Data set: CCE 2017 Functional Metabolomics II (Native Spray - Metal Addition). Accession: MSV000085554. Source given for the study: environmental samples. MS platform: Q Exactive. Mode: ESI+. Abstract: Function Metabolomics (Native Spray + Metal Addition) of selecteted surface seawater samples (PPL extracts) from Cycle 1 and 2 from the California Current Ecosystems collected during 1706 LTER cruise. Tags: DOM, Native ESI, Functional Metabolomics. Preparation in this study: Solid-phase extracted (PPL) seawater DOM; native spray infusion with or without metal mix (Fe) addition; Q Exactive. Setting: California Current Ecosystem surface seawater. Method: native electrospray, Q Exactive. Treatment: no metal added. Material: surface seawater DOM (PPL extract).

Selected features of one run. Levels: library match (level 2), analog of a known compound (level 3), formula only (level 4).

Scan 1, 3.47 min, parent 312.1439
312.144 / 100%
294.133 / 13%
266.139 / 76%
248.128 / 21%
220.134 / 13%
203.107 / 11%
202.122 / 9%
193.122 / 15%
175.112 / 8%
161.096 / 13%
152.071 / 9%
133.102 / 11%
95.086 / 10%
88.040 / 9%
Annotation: [M+H]+, C15H21NO6, CC(=CC=CC(C)C(=O)O)C1CNC(C(=O)O)C1CC(=O)O, 3-Pyrrolidineacetic acid, 2-carboxy-4-[(1Z,3E,5R)-5-carboxy-1-methyl-1,3-hexadien-1-yl]-, (2S,3S,4S)- [level 2]. Belongs to Organic acids and derivatives > Carboxylic acids and derivatives.
Peak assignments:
88.040: C3H6NO2+
95.086: C7H11+
152.071: C8H10NO2+
161.096: C11H13O+
175.112: C12H15O+
193.122: C12H17O2+
203.107: C13H15O2+
220.134: C13H18NO2+ (loss of C2H4O4)
248.128: C14H18NO3+ (loss of CH2O2 + H2O)
266.139: C14H20NO4+ (loss of CH2O2)
312.144: C15H22NO6+ precursor

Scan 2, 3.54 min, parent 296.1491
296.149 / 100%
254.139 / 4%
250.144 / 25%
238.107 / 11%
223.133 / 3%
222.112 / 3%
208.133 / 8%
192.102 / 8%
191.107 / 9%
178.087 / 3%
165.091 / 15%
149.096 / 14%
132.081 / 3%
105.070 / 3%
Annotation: Likely formula C15H21NO5 ([M+H]+, ion C15H22NO5+). (p = 0.88).
Peak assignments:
105.070: C8H9+
132.081: C9H10N+
149.096: C10H13O+
165.091: C10H13O2+
178.087: C10H12NO2+
191.107: C12H15O2+
192.102: C11H14NO2+
208.133: C12H18NO2+ (loss of C3H4O3)
222.112: C12H16NO3+ (loss of C3H6O2)
223.133: C13H19O3+ (loss of C2H3NO2)
238.107: C12H16NO4+ (loss of C3H6O)
250.144: C14H20NO3+ (loss of CH2O2)
254.139: C13H20NO4+ (loss of C2H2O)
296.149: C15H22NO5+ precursor

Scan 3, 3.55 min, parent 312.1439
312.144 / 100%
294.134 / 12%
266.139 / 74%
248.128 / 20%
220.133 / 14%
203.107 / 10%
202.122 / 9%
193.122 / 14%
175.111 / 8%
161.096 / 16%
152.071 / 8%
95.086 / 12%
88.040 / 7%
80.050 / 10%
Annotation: [M+H]+, C15H21NO6, CC(=CC=CC(C)C(=O)O)C1CNC(C(=O)O)C1CC(=O)O, 3-Pyrrolidineacetic acid, 2-carboxy-4-[(1Z,3E,5R)-5-carboxy-1-methyl-1,3-hexadien-1-yl]-, (2S,3S,4S)- [level 2]. Compound class: Organic acids and derivatives / Carboxylic acids and derivatives.
Peak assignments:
80.050: C5H6N+
88.040: C3H6NO2+
95.086: C7H11+
152.071: C8H10NO2+
161.096: C11H13O+
175.111: C12H15O+
193.122: C12H17O2+
202.122: C13H16NO+
203.107: C13H15O2+
220.133: C13H18NO2+ (loss of C2H4O4)
248.128: C14H18NO3+ (loss of CH2O2 + H2O)
266.139: C14H20NO4+ (loss of CH2O2)
294.134: C15H20NO5+ (loss of H2O)
312.144: C15H22NO6+ precursor

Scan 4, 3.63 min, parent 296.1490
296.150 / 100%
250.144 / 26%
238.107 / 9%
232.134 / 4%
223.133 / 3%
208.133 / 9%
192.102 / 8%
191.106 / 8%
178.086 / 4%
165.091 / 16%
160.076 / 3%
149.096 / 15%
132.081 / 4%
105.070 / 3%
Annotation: Likely formula C15H21NO5 ([M+H]+, ion C15H22NO5+). (p = 0.89).
Peak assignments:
105.070: C8H9+
132.081: C9H10N+
149.096: C10H13O+
160.076: C10H10NO+
165.091: C10H13O2+
178.086: C10H12NO2+
192.102: C11H14NO2+
208.133: C12H18NO2+ (loss of C3H4O3)
223.133: C13H19O3+ (loss of C2H3NO2)
232.134: C14H18NO2+ (loss of CH2O2 + H2O)
238.107: C12H16NO4+ (loss of C3H6O)
250.144: C14H20NO3+ (loss of CH2O2)
296.150: C15H22NO5+ precursor

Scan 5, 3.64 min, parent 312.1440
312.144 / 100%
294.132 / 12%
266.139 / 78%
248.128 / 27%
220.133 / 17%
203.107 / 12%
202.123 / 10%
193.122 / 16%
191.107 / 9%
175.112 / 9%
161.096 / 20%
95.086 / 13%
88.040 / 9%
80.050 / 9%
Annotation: [M+H]+ of 3-Pyrrolidineacetic acid, 2-carboxy-4-[(1Z,3E,5R)-5-carboxy-1-methyl-1,3-hexadien-1-yl]-, (2S,3S,4S)- (C15H21NO6); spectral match. CC(=CC=CC(C)C(=O)O)C1CNC(C(=O)O)C1CC(=O)O. Compound class: Carboxylic acids and derivatives.
Peak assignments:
80.050: C5H6N+
88.040: C3H6NO2+
95.086: C7H11+
161.096: C11H13O+
175.112: C12H15O+
191.107: C12H15O2+
193.122: C12H17O2+
202.123: C13H16NO+
203.107: C13H15O2+
220.133: C13H18NO2+ (loss of C2H4O4)
248.128: C14H18NO3+ (loss of CH2O2 + H2O)
266.139: C14H20NO4+ (loss of CH2O2)
312.144: C15H22NO6+ precursor

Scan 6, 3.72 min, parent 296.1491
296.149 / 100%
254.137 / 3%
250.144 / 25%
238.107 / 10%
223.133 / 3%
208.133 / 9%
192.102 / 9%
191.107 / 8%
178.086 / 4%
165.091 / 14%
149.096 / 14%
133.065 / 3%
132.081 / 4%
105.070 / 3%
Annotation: Likely formula C15H21NO5 ([M+H]+, ion C15H22NO5+). (p = 0.89).
Peak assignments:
105.070: C8H9+
132.081: C9H10N+
133.065: C9H9O+
149.096: C10H13O+
165.091: C10H13O2+
178.086: C10H12NO2+
191.107: C12H15O2+
192.102: C11H14NO2+
208.133: C12H18NO2+ (loss of C3H4O3)
223.133: C13H19O3+ (loss of C2H3NO2)
250.144: C14H20NO3+ (loss of CH2O2)
296.149: C15H22NO5+ precursor

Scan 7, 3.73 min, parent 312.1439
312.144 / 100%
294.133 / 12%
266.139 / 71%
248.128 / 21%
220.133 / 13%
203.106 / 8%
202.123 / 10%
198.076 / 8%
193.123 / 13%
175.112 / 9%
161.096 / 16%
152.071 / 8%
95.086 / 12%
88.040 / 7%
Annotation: Neutral formula C15H21NO6 ([M+H]+); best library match 3-Pyrrolidineacetic acid, 2-carboxy-4-[(1Z,3E,5R)-5-carboxy-1-methyl-1,3-hexadien-1-yl]-, (2S,3S,4S)-, SMILES C1(CC(=O)O)C(C(C)=CC=CC(C)C(=O)O)CNC1C(=O)O. Class: Organic acids and derivatives > Carboxylic acids and derivatives.
Peak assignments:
88.040: C3H6NO2+
95.086: C7H11+
152.071: C8H10NO2+
161.096: C11H13O+
175.112: C12H15O+
193.123: C12H17O2+
198.076: C9H12NO4+
202.123: C13H16NO+
203.106: C13H15O2+
220.133: C13H18NO2+ (loss of C2H4O4)
248.128: C14H18NO3+ (loss of CH2O2 + H2O)
266.139: C14H20NO4+ (loss of CH2O2)
312.144: C15H22NO6+ precursor

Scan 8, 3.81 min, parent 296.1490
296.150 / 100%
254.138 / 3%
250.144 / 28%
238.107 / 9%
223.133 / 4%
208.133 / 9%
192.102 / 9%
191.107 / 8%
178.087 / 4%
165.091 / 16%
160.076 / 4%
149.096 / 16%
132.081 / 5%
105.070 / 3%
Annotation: Likely formula C15H21NO5 ([M+H]+, ion C15H22NO5+). (p = 0.89).
Peak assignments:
105.070: C8H9+
132.081: C9H10N+
149.096: C10H13O+
160.076: C10H10NO+
165.091: C10H13O2+
178.087: C10H12NO2+
191.107: C12H15O2+
192.102: C11H14NO2+
208.133: C12H18NO2+ (loss of C3H4O3)
223.133: C13H19O3+ (loss of C2H3NO2)
238.107: C12H16NO4+ (loss of C3H6O)
250.144: C14H20NO3+ (loss of CH2O2)
296.150: C15H22NO5+ precursor

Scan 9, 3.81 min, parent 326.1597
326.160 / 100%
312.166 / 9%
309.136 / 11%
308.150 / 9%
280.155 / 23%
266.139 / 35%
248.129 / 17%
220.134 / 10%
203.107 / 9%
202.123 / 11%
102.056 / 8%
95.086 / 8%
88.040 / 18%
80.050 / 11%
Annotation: Likely formula C16H23NO6 ([M+H]+, ion C16H24NO6+). Likely class: Carboxylic acids and derivatives. (p = 0.89).
Peak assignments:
80.050: C5H6N+
88.040: C3H6NO2+
95.086: C7H11+
102.056: C4H8NO2+
202.123: C13H16NO+
203.107: C13H15O2+
220.134: C13H18NO2+
248.129: C14H18NO3+ (loss of C2H6O3)
266.139: C14H20NO4+ (loss of C2H4O2)
280.155: C15H22NO4+ (loss of CH2O2)
308.150: C16H22NO5+ (loss of H2O)
326.160: C16H24NO6+ precursor

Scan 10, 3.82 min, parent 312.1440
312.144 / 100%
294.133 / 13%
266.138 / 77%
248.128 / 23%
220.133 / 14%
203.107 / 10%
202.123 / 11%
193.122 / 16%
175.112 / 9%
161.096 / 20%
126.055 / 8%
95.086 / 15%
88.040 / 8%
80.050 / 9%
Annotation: Putatively 3-Pyrrolidineacetic acid, 2-carboxy-4-[(1Z,3E,5R)-5-carboxy-1-methyl-1,3-hexadien-1-yl]-, (2S,3S,4S)- (C15H21NO6, [M+H]+): C(C)(C=CC=C(C)C1CNC(C(=O)O)C1CC(=O)O)C(=O)O. Compound class: Organic acids and derivatives / Carboxylic acids and derivatives.
Peak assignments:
80.050: C5H6N+
88.040: C3H6NO2+
95.086: C7H11+
126.055: C6H8NO2+
161.096: C11H13O+
175.112: C12H15O+
193.122: C12H17O2+
202.123: C13H16NO+
203.107: C13H15O2+
220.133: C13H18NO2+ (loss of C2H4O4)
248.128: C14H18NO3+ (loss of CH2O2 + H2O)
266.138: C14H20NO4+ (loss of CH2O2)
312.144: C15H22NO6+ precursor

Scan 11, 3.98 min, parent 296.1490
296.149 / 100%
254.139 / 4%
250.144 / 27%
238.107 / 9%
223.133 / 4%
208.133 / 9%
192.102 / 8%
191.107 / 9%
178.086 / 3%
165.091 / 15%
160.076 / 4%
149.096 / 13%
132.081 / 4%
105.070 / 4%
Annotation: Likely formula C15H21NO5 ([M+H]+, ion C15H22NO5+). (p = 0.89).
Peak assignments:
105.070: C8H9+
132.081: C9H10N+
149.096: C10H13O+
160.076: C10H10NO+
165.091: C10H13O2+
178.086: C10H12NO2+
191.107: C12H15O2+
192.102: C11H14NO2+
208.133: C12H18NO2+ (loss of C3H4O3)
223.133: C13H19O3+ (loss of C2H3NO2)
238.107: C12H16NO4+ (loss of C3H6O)
250.144: C14H20NO3+ (loss of CH2O2)
254.139: C13H20NO4+ (loss of C2H2O)
296.149: C15H22NO5+ precursor

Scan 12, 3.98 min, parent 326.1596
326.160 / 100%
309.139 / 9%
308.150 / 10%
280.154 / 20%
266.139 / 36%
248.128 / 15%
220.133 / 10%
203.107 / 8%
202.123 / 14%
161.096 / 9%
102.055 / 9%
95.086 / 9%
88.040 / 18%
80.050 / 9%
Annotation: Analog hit: 3-Pyrrolidineacetic acid, 2-carboxy-4-[(1Z,3E,5R)-5-carboxy-1-methyl-1,3-hexadien-1-yl]-, (2S,3S,4S)- | CC(=CC=CC(C)C(=O)O)C1CNC(C(=O)O)C1CC(=O)O | [M+H]+ | delta +14.0157 | +CH2. So [M+H]+ of C16H23NO6. The formula is firmer than the structure.
Peak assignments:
80.050: C5H6N+
88.040: C3H6NO2+
95.086: C7H11+
102.055: C4H8NO2+
161.096: C11H13O+
202.123: C13H16NO+
203.107: C13H15O2+
266.139: C14H20NO4+ (loss of C2H4O2)
280.154: C15H22NO4+ (loss of CH2O2)
308.150: C16H22NO5+ (loss of H2O)
326.160: C16H24NO6+ precursor

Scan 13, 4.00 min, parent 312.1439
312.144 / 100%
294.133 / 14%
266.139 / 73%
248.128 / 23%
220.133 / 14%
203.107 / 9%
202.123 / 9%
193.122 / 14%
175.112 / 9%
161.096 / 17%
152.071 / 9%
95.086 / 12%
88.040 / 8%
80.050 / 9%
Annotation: Level 2: 3-Pyrrolidineacetic acid, 2-carboxy-4-[(1Z,3E,5R)-5-carboxy-1-methyl-1,3-hexadien-1-yl]-, (2S,3S,4S)- | C15H21NO6 | [M+H]+ | CC(=CC=CC(C)C(=O)O)C1CNC(C(=O)O)C1CC(=O)O Stereochemistry is not determined. Class: Organic acids and derivatives > Carboxylic acids and derivatives.
Peak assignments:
80.050: C5H6N+
88.040: C3H6NO2+
95.086: C7H11+
152.071: C8H10NO2+
161.096: C11H13O+
175.112: C12H15O+
193.122: C12H17O2+
202.123: C13H16NO+
203.107: C13H15O2+
220.133: C13H18NO2+ (loss of C2H4O4)
248.128: C14H18NO3+ (loss of CH2O2 + H2O)
266.139: C14H20NO4+ (loss of CH2O2)
312.144: C15H22NO6+ precursor

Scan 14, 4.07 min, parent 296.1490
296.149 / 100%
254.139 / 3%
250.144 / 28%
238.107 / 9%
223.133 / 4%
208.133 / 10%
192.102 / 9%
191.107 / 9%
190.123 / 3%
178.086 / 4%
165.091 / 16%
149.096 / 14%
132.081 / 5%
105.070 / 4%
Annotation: Likely formula C15H21NO5 ([M+H]+, ion C15H22NO5+). (p = 0.89).
Peak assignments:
105.070: C8H9+
132.081: C9H10N+
149.096: C10H13O+
165.091: C10H13O2+
178.086: C10H12NO2+
190.123: C12H16NO+
191.107: C12H15O2+
192.102: C11H14NO2+
208.133: C12H18NO2+ (loss of C3H4O3)
223.133: C13H19O3+ (loss of C2H3NO2)
238.107: C12H16NO4+ (loss of C3H6O)
250.144: C14H20NO3+ (loss of CH2O2)
254.139: C13H20NO4+ (loss of C2H2O)
296.149: C15H22NO5+ precursor

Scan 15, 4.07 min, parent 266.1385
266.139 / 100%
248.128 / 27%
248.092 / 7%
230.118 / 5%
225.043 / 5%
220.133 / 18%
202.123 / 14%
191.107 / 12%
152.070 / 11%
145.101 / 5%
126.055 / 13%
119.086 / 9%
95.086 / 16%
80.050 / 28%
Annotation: Composition C14H20NO4+; not identified further. (p = 0.99).
Peak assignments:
80.050: C5H6N+
95.086: C7H11+
119.086: C9H11+
126.055: C6H8NO2+
152.070: C8H10NO2+
191.107: C12H15O2+ (loss of C2H5NO2)
202.123: C13H16NO+ (loss of CH2O2 + H2O)
220.133: C13H18NO2+ (loss of CH2O2)
230.118: C14H16NO2+ (loss of 2 H2O)
266.139: C14H20NO4+ precursor

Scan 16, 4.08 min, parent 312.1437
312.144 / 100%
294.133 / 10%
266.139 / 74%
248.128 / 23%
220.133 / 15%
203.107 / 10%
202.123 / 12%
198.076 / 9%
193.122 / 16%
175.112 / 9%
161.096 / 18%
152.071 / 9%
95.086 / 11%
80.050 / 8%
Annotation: Putatively 3-Pyrrolidineacetic acid, 2-carboxy-4-[(1Z,3E,5R)-5-carboxy-1-methyl-1,3-hexadien-1-yl]-, (2S,3S,4S)- (C15H21NO6, [M+H]+): OC(=O)C1NCC(C(C)=CC=CC(C)C(=O)O)C1CC(=O)O. (Organic acids and derivatives / Carboxylic acids and derivatives).
Peak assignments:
80.050: C5H6N+
95.086: C7H11+
152.071: C8H10NO2+
161.096: C11H13O+
175.112: C12H15O+
193.122: C12H17O2+
198.076: C9H12NO4+
202.123: C13H16NO+
203.107: C13H15O2+
220.133: C13H18NO2+ (loss of C2H4O4)
248.128: C14H18NO3+ (loss of CH2O2 + H2O)
266.139: C14H20NO4+ (loss of CH2O2)
312.144: C15H22NO6+ precursor

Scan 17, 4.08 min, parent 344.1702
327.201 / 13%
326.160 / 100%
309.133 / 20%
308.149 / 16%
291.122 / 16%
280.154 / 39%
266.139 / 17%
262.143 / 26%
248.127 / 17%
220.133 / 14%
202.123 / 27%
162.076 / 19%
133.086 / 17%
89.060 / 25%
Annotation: Composition C16H26NO7+; not identified further. (p = 0.98).
Peak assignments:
89.060: C4H9O2+
162.076: C6H12NO4+
202.123: C13H16NO+
220.133: C13H18NO2+
266.139: C14H20NO4+ (loss of C2H6O3)
280.154: C15H22NO4+ (loss of CH2O2 + H2O)
308.149: C16H22NO5+ (loss of 2 H2O)
309.133: C16H21O6+ (loss of H2O + NH3)
326.160: C16H24NO6+ (loss of H2O)

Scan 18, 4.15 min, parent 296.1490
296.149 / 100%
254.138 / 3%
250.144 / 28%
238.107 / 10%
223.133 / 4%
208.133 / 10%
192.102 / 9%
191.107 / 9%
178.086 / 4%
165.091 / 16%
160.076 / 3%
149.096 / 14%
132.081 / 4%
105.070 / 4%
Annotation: Likely formula C15H21NO5 ([M+H]+, ion C15H22NO5+). (p = 0.89).
Peak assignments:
105.070: C8H9+
132.081: C9H10N+
149.096: C10H13O+
160.076: C10H10NO+
165.091: C10H13O2+
178.086: C10H12NO2+
191.107: C12H15O2+
192.102: C11H14NO2+
208.133: C12H18NO2+ (loss of C3H4O3)
223.133: C13H19O3+ (loss of C2H3NO2)
238.107: C12H16NO4+ (loss of C3H6O)
250.144: C14H20NO3+ (loss of CH2O2)
254.138: C13H20NO4+ (loss of C2H2O)
296.149: C15H22NO5+ precursor

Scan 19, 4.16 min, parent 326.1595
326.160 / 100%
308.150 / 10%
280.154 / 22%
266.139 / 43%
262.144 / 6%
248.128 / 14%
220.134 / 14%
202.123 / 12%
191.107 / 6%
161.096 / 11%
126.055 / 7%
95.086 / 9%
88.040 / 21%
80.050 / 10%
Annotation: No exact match. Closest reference: 3-Pyrrolidineacetic acid, 2-carboxy-4-[(1Z,3E,5R)-5-carboxy-1-methyl-1,3-hexadien-1-yl]-, (2S,3S,4S)-, CC(=CC=CC(C)C(=O)O)C1CNC(C(=O)O)C1CC(=O)O ([M+H]+ 312.1442), shifted by +14.0157 (+CH2). Ion C16H24NO6+, neutral C16H23NO6. Most simply one more CH2 (methylated form or homolog), position undetermined. The formula is firmer than the structure.
Peak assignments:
80.050: C5H6N+
88.040: C3H6NO2+
95.086: C7H11+
126.055: C6H8NO2+
161.096: C11H13O+
191.107: C12H15O2+
202.123: C13H16NO+
220.134: C13H18NO2+
248.128: C14H18NO3+ (loss of C2H6O3)
262.144: C15H20NO3+ (loss of CH2O2 + H2O)
266.139: C14H20NO4+ (loss of C2H4O2)
280.154: C15H22NO4+ (loss of CH2O2)
308.150: C16H22NO5+ (loss of H2O)
326.160: C16H24NO6+ precursor

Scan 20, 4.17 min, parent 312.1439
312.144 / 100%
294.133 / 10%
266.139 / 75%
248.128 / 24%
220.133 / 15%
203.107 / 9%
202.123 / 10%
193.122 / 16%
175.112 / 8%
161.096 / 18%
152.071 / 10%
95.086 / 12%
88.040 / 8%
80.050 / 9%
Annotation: [M+H]+, C15H21NO6, CC(=CC=CC(C)C(=O)O)C1CNC(C(=O)O)C1CC(=O)O, 3-Pyrrolidineacetic acid, 2-carboxy-4-[(1Z,3E,5R)-5-carboxy-1-methyl-1,3-hexadien-1-yl]-, (2S,3S,4S)- [level 2]. Compound class: Organic acids and derivatives > Carboxylic acids and derivatives.
Peak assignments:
80.050: C5H6N+
88.040: C3H6NO2+
95.086: C7H11+
152.071: C8H10NO2+
161.096: C11H13O+
175.112: C12H15O+
193.122: C12H17O2+
202.123: C13H16NO+
203.107: C13H15O2+
220.133: C13H18NO2+ (loss of C2H4O4)
248.128: C14H18NO3+ (loss of CH2O2 + H2O)
266.139: C14H20NO4+ (loss of CH2O2)
294.133: C15H20NO5+ (loss of H2O)
312.144: C15H22NO6+ precursor

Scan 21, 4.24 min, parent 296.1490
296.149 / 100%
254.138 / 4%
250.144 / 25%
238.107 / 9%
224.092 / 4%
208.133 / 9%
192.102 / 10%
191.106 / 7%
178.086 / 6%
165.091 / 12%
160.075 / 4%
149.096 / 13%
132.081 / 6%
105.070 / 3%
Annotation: Likely formula C15H21NO5 ([M+H]+, ion C15H22NO5+). (p = 0.88).
Peak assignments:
105.070: C8H9+
132.081: C9H10N+
149.096: C10H13O+
160.075: C10H10NO+
165.091: C10H13O2+
178.086: C10H12NO2+
191.106: C12H15O2+
192.102: C11H14NO2+
208.133: C12H18NO2+ (loss of C3H4O3)
224.092: C11H14NO4+ (loss of C4H8O)
250.144: C14H20NO3+ (loss of CH2O2)
296.149: C15H22NO5+ precursor

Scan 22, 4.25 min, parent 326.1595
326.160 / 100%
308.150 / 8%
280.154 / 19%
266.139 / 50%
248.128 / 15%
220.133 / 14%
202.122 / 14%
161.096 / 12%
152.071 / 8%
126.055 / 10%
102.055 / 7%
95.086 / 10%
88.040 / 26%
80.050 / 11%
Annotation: Likely formula C16H23NO6 ([M+H]+, ion C16H24NO6+). Likely class: Carboxylic acids and derivatives. (p = 0.96).
Peak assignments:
80.050: C5H6N+
88.040: C3H6NO2+
95.086: C7H11+
102.055: C4H8NO2+
126.055: C6H8NO2+
152.071: C8H10NO2+
161.096: C11H13O+
202.122: C13H16NO+
220.133: C13H18NO2+
248.128: C14H18NO3+ (loss of C2H6O3)
266.139: C14H20NO4+ (loss of C2H4O2)
308.150: C16H22NO5+ (loss of H2O)
326.160: C16H24NO6+ precursor

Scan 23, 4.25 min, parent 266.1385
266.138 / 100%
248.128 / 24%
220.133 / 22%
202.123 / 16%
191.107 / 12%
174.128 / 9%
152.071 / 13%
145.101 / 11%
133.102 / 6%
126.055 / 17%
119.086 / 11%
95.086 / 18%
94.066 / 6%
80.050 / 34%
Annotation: Composition C14H20NO4+; not identified further. (p = 0.99).
Peak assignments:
80.050: C5H6N+
94.066: C6H8N+
95.086: C7H11+
119.086: C9H11+
126.055: C6H8NO2+
152.071: C8H10NO2+
174.128: C12H16N+ (loss of C2H4O4)
191.107: C12H15O2+ (loss of C2H5NO2)
202.123: C13H16NO+ (loss of CH2O2 + H2O)
220.133: C13H18NO2+ (loss of CH2O2)
248.128: C14H18NO3+ (loss of H2O)
266.138: C14H20NO4+ precursor

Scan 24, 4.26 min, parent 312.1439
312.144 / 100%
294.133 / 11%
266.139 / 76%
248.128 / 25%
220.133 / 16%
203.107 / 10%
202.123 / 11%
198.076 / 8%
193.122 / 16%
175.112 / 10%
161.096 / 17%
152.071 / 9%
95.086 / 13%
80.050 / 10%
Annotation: Putatively 3-Pyrrolidineacetic acid, 2-carboxy-4-[(1Z,3E,5R)-5-carboxy-1-methyl-1,3-hexadien-1-yl]-, (2S,3S,4S)- (C15H21NO6, [M+H]+): CC(=CC=CC(C)C(=O)O)C1CNC(C(=O)O)C1CC(=O)O. Belongs to Organic acids and derivatives / Carboxylic acids and derivatives.
Peak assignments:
80.050: C5H6N+
95.086: C7H11+
152.071: C8H10NO2+
161.096: C11H13O+
175.112: C12H15O+
193.122: C12H17O2+
198.076: C9H12NO4+
202.123: C13H16NO+
203.107: C13H15O2+
220.133: C13H18NO2+ (loss of C2H4O4)
248.128: C14H18NO3+ (loss of CH2O2 + H2O)
266.139: C14H20NO4+ (loss of CH2O2)
312.144: C15H22NO6+ precursor

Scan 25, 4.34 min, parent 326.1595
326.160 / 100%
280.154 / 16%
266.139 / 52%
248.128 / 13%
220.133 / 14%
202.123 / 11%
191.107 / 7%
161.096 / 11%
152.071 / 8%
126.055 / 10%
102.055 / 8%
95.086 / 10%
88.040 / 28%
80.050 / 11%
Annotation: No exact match. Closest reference: 3-Pyrrolidineacetic acid, 2-carboxy-4-[(1Z,3E,5R)-5-carboxy-1-methyl-1,3-hexadien-1-yl]-, (2S,3S,4S)-, CC(=CC=CC(C)C(=O)O)C1CNC(C(=O)O)C1CC(=O)O ([M+H]+ 312.1442), shifted by +14.0157 (+CH2). Ion C16H24NO6+, neutral C16H23NO6. Most simply one more CH2 (methylated form or homolog), position undetermined. The link is tentative.
Peak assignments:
80.050: C5H6N+
88.040: C3H6NO2+
95.086: C7H11+
102.055: C4H8NO2+
126.055: C6H8NO2+
152.071: C8H10NO2+
161.096: C11H13O+
191.107: C12H15O2+
202.123: C13H16NO+
220.133: C13H18NO2+
248.128: C14H18NO3+ (loss of C2H6O3)
266.139: C14H20NO4+ (loss of C2H4O2)
280.154: C15H22NO4+ (loss of CH2O2)
326.160: C16H24NO6+ precursor

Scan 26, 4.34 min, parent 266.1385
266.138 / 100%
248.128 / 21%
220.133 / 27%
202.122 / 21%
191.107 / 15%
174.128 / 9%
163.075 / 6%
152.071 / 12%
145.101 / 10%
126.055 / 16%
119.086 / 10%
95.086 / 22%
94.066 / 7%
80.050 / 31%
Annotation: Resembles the [M+H]+ spectrum of 3-Pyrrolidineacetic acid, 2-carboxy-4-[(1Z,3E,5R)-5-carboxy-1-methyl-1,3-hexadien-1-yl]-, (2S,3S,4S)- (CC(=CC=CC(C)C(=O)O)C1CNC(C(=O)O)C1CC(=O)O, m/z 312.1442); the precursor differs by -CH2O2. So [M+H]+ of C14H19NO4. Treat the relationship as a lead only. May be an in-source fragment of 25.
Peak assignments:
80.050: C5H6N+
94.066: C6H8N+
95.086: C7H11+
119.086: C9H11+
126.055: C6H8NO2+
152.071: C8H10NO2+
174.128: C12H16N+ (loss of C2H4O4)
191.107: C12H15O2+ (loss of C2H5NO2)
202.122: C13H16NO+ (loss of CH2O2 + H2O)
220.133: C13H18NO2+ (loss of CH2O2)
248.128: C14H18NO3+ (loss of H2O)
266.138: C14H20NO4+ precursor

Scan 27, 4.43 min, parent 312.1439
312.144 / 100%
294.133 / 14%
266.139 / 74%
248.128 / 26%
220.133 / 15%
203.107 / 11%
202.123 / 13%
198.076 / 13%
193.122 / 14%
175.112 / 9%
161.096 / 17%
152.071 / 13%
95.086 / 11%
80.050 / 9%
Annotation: Level 2: 3-Pyrrolidineacetic acid, 2-carboxy-4-[(1Z,3E,5R)-5-carboxy-1-methyl-1,3-hexadien-1-yl]-, (2S,3S,4S)- | C15H21NO6 | [M+H]+ | CC(=CC=CC(C)C(=O)O)C1CNC(C(=O)O)C1CC(=O)O. Compound class: Organic acids and derivatives / Carboxylic acids and derivatives.
Peak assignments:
80.050: C5H6N+
95.086: C7H11+
152.071: C8H10NO2+
161.096: C11H13O+
175.112: C12H15O+
193.122: C12H17O2+
198.076: C9H12NO4+
202.123: C13H16NO+
203.107: C13H15O2+
220.133: C13H18NO2+ (loss of C2H4O4)
248.128: C14H18NO3+ (loss of CH2O2 + H2O)
266.139: C14H20NO4+ (loss of CH2O2)
312.144: C15H22NO6+ precursor

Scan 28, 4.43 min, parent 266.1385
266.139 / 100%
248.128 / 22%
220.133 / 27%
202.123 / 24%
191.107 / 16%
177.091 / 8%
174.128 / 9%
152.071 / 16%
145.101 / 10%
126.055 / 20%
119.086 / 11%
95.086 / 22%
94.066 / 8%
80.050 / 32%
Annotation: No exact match. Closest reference: 3-Pyrrolidineacetic acid, 2-carboxy-4-[(1Z,3E,5R)-5-carboxy-1-methyl-1,3-hexadien-1-yl]-, (2S,3S,4S)-, CC(=CC=CC(C)C(=O)O)C1CNC(C(=O)O)C1CC(=O)O ([M+H]+ 312.1442), shifted by -46.0055 (-CH2O2). Formula C14H19NO4, [M+H]+. The formula is firmer than the structure. Possibly an in-source product of 27.
Peak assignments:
80.050: C5H6N+
94.066: C6H8N+
95.086: C7H11+
119.086: C9H11+
126.055: C6H8NO2+
152.071: C8H10NO2+
174.128: C12H16N+ (loss of C2H4O4)
191.107: C12H15O2+ (loss of C2H5NO2)
202.123: C13H16NO+ (loss of CH2O2 + H2O)
220.133: C13H18NO2+ (loss of CH2O2)
248.128: C14H18NO3+ (loss of H2O)
266.139: C14H20NO4+ precursor

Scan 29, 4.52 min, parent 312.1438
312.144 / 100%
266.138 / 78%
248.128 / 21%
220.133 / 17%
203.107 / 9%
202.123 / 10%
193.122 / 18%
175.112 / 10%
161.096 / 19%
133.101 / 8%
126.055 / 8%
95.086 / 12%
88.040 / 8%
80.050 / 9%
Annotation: Putatively 3-Pyrrolidineacetic acid, 2-carboxy-4-[(1Z,3E,5R)-5-carboxy-1-methyl-1,3-hexadien-1-yl]-, (2S,3S,4S)- (C15H21NO6, [M+H]+): CC(=CC=CC(C)C(=O)O)C1CNC(C(=O)O)C1CC(=O)O. Compound class: Organic acids and derivatives / Carboxylic acids and derivatives.
Peak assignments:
80.050: C5H6N+
88.040: C3H6NO2+
95.086: C7H11+
126.055: C6H8NO2+
161.096: C11H13O+
175.112: C12H15O+
193.122: C12H17O2+
202.123: C13H16NO+
203.107: C13H15O2+
220.133: C13H18NO2+ (loss of C2H4O4)
248.128: C14H18NO3+ (loss of CH2O2 + H2O)
266.138: C14H20NO4+ (loss of CH2O2)
312.144: C15H22NO6+ precursor

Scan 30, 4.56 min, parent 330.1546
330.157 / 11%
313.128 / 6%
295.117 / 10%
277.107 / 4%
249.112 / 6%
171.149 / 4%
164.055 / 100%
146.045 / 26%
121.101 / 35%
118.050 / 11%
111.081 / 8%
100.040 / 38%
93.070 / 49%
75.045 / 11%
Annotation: Composition C15H24NO7+; not identified further. (p = 1.00).
Peak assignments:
75.045: C3H7O2+
93.070: C7H9+
100.040: C4H6NO2+
111.081: C7H11O+
118.050: C4H8NO3+
146.045: C5H8NO4+
164.055: C5H10NO5+
249.112: C14H17O4+ (loss of CH7NO3)
313.128: C15H21O7+ (loss of NH3)
330.157: C15H24NO7+ precursor

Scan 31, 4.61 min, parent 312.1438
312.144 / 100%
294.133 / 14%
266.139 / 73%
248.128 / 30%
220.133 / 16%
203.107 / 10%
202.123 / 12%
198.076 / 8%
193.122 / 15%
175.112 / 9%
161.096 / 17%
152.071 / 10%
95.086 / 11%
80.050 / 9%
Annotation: Level 2: 3-Pyrrolidineacetic acid, 2-carboxy-4-[(1Z,3E,5R)-5-carboxy-1-methyl-1,3-hexadien-1-yl]-, (2S,3S,4S)- | C15H21NO6 | [M+H]+ | CC(=CC=CC(C)C(=O)O)C1CNC(C(=O)O)C1CC(=O)O. Compound class: Carboxylic acids and derivatives.
Peak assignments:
80.050: C5H6N+
95.086: C7H11+
152.071: C8H10NO2+
161.096: C11H13O+
175.112: C12H15O+
193.122: C12H17O2+
198.076: C9H12NO4+
202.123: C13H16NO+
203.107: C13H15O2+
220.133: C13H18NO2+ (loss of C2H4O4)
248.128: C14H18NO3+ (loss of CH2O2 + H2O)
266.139: C14H20NO4+ (loss of CH2O2)
312.144: C15H22NO6+ precursor

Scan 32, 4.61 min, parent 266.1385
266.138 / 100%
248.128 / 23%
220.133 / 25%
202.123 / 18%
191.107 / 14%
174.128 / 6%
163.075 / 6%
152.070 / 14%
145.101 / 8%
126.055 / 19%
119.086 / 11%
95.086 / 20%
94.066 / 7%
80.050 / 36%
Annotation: Composition C14H20NO4+; not identified further. (p = 0.99).
Peak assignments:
80.050: C5H6N+
94.066: C6H8N+
95.086: C7H11+
119.086: C9H11+
126.055: C6H8NO2+
152.070: C8H10NO2+
163.075: C10H11O2+
174.128: C12H16N+ (loss of C2H4O4)
191.107: C12H15O2+ (loss of C2H5NO2)
202.123: C13H16NO+ (loss of CH2O2 + H2O)
220.133: C13H18NO2+ (loss of CH2O2)
248.128: C14H18NO3+ (loss of H2O)
266.138: C14H20NO4+ precursor

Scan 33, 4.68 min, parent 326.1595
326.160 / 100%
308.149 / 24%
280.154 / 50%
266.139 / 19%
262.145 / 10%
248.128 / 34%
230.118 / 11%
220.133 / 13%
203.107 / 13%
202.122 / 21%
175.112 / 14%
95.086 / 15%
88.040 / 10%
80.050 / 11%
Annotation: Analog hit: 3-Pyrrolidineacetic acid, 2-carboxy-4-[(1Z,3E,5R)-5-carboxy-1-methyl-1,3-hexadien-1-yl]-, (2S,3S,4S)- | CC(=CC=CC(C)C(=O)O)C1CNC(C(=O)O)C1CC(=O)O | [M+H]+ | delta +14.0157 | +CH2. Ion C16H24NO6+, neutral C16H23NO6. Most simply one more CH2 (methylated form or homolog), position undetermined. The link is tentative.
Peak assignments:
80.050: C5H6N+
88.040: C3H6NO2+
95.086: C7H11+
175.112: C12H15O+
202.122: C13H16NO+
203.107: C13H15O2+
220.133: C13H18NO2+
230.118: C14H16NO2+ (loss of C2H8O4)
248.128: C14H18NO3+ (loss of C2H6O3)
262.145: C15H20NO3+ (loss of CH2O2 + H2O)
266.139: C14H20NO4+ (loss of C2H4O2)
280.154: C15H22NO4+ (loss of CH2O2)
308.149: C16H22NO5+ (loss of H2O)
326.160: C16H24NO6+ precursor
